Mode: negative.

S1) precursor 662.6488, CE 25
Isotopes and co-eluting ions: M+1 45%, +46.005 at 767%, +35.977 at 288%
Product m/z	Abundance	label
237.2230	19	C16H29O-
251.2384	3	C17H31O-
263.2385	16	C18H31O-
266.2494	3	C17H32NO-
277.2560	2
349.3477	2	C24H45O-
363.3638	12	C25H47O-
380.3914	11	C25H50NO-
381.3726	10
392.3909	10	C26H50NO-
406.4069	46	C27H52NO-
422.4037	9
614.6284	7
630.6238	8
632.6377	14	C42H82NO2-
662.6486	100	C43H84NO3- precursor
Call: The ion is C43H84NO3-. Class: Sphingolipids. (p = 1.00). tR 936 s.

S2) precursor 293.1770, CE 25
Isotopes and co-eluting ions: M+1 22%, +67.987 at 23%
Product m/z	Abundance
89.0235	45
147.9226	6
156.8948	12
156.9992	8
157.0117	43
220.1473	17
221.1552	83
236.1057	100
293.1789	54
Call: No confident match or formula. tR 940 s.

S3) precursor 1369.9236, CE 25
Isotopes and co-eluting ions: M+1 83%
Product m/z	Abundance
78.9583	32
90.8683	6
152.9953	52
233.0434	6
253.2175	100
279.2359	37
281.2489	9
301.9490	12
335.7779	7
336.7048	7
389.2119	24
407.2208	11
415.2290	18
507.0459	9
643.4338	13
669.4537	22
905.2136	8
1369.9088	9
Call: Unassigned. tR 947 s.

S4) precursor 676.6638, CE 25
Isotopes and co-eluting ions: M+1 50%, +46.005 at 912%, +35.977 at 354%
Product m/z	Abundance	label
237.2230	6	C16H29O-
263.2383	4	C18H31O-
265.2549	14	C18H33O-
291.2700	13	C20H35O-
349.3496	11	C24H45O-
366.3755	11	C24H48NO-
367.3606	9
377.3785	3
392.3905	49	C26H50NO-
394.4086	5
408.3862	9	C26H50NO2-
420.4218	15	C28H54NO-
436.4121	2
628.6444	6
630.6210	5	C42H80NO2-
644.6364	6	C43H82NO2-
646.6523	15	C43H84NO2-
676.6642	100	C44H86NO3- precursor
Call: The ion is C44H86NO3-. Class: Sphingolipids. (p = 1.00). tR 954 s.

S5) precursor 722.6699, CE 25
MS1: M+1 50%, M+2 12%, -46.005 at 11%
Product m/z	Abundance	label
265.2556	6
291.2712	4	C20H35O-
392.3929	14
420.4245	6
646.6582	7
676.6639	100	C44H86NO3-
Call: The ion is C45H88NO5-. Class: Sphingolipids. (p = 1.00). tR 955 s.

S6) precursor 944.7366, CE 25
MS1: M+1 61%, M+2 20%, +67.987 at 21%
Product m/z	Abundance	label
281.2497	100	C18H33O2-
395.3910	31	C26H51O2-
884.7153	33	C51H99NO8P-
Call: phosphatidylcholine; PC 18:1_26:0; C52H102NO8P; [M+HCOO]-. tR 939 s.

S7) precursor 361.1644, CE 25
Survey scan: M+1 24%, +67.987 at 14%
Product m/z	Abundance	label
84.8677	12
89.0233	15
157.0113	61
194.0372	13
217.8024	15
221.1550	42	C14H21O2-
236.1057	100	C13H16O4-•
293.1767	62	C17H25O4-
361.1633	19	C18H26NaO6- precursor
Call: Ion C18H26NaO6-, likely [M-H+HCOONa]- of C17H26O4; structure open. This ion alone may not settle the call. (p = 0.91). tR 1043 s.

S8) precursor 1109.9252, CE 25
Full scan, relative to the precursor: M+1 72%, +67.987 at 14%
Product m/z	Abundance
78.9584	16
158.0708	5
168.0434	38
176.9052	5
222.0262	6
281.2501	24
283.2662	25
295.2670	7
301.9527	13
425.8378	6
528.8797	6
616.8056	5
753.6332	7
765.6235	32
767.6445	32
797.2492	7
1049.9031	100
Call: Unassigned. tR 1037 s.

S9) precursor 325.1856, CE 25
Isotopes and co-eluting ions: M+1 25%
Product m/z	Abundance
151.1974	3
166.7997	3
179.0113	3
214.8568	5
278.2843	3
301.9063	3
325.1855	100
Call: Not annotated. tR 989 s.

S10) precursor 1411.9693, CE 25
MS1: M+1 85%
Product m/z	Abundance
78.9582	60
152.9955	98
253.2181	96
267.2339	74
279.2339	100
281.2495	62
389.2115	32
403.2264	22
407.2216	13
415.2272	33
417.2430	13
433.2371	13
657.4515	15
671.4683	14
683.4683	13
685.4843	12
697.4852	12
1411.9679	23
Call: No annotation. tR 977 s.

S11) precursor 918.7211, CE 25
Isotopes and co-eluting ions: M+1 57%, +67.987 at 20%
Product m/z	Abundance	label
255.2339	100	C16H31O2-
283.2631	10
301.9459	11
367.3603	17	C24H47O2-
376.4200	4
395.3904	58	C26H51O2-
521.3499	5
858.6996	45	C49H97NO8P-
Call: PC 16:0_26:0, C50H100NO8P, [M+HCOO]-; phosphatidylcholine by its class-specific fragments. tR 934 s.

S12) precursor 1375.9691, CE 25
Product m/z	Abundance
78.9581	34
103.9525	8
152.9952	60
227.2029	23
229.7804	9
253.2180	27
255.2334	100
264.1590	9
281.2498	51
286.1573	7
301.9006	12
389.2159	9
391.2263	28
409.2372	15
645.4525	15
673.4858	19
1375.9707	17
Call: No confident match or formula. tR 1014 s.

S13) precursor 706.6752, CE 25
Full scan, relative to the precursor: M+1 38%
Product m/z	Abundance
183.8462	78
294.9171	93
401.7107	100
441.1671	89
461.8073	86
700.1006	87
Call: Unknown. tR 948 s.

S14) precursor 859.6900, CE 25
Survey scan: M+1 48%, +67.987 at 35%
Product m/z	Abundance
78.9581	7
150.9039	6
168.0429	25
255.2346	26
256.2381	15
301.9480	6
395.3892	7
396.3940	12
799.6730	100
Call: No annotation. tR 938 s.

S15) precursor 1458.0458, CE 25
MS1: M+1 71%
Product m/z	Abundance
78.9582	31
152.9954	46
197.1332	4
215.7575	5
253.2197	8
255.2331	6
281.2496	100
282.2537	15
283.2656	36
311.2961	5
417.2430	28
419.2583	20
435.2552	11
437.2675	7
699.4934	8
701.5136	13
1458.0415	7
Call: Unassigned. tR 1042 s.

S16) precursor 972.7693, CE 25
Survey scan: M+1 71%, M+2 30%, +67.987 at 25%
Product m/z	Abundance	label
80.0080	23
88.0466	30
281.2497	100	C18H33O2-
309.2819	58
395.3907	33	C26H51O2-
419.0528	32
423.4226	52	C28H55O2-
557.4123	29
609.3602	30
912.7451	82	C53H103NO8P-
Call: Lipid: PC 20:1_26:0 (C54H106NO8P, [M+HCOO]-). Double-bond positions are not determined. tR 975 s.

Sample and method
Organism: Homo sapiens
MS platform: ABI Sciex 6600 TripleTOF
Sample: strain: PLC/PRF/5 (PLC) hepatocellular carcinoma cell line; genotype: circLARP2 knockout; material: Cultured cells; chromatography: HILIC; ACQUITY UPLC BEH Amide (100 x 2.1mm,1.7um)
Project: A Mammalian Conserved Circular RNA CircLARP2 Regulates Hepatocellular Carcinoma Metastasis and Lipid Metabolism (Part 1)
